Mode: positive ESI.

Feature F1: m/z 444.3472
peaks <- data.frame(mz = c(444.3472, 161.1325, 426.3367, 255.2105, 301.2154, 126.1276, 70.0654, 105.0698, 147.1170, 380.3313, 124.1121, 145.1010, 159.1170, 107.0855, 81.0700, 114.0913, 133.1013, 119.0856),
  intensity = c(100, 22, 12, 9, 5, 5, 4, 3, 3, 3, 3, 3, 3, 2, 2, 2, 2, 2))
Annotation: Ion formula C28H46NO3+; adduct and structure open. RT 10.0 min.
Peaks: 70.0654: C4H8N+ | 81.0700: C6H9+ | 105.0698: C8H9+ | 107.0855: C8H11+ | 114.0913: C6H12NO+ | 119.0856: C9H11+ | 124.1121: C8H14N+ | 126.1276: C8H16N+ | 133.1013: C10H13+ | 145.1010: C11H13+ | 147.1170: C11H15+ | 159.1170: C12H15+ | 161.1325: C12H17+ | 255.2105: C19H27+ | 301.2154: C20H29O2+ | 380.3313: C27H42N+ (loss of CH2O2 + H2O) | 426.3367: C28H44NO2+ (loss of H2O) | 444.3472: C28H46NO3+ precursor

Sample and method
Organism: Solanum lycopersicum
Acquired on: Q Exactive
Sample metadata: method: Scherzo column, positive ESI, Q Exactive; material: Stem; extract: methanol-water (1:1)
Project: Tomato Endophyte Positive Mode
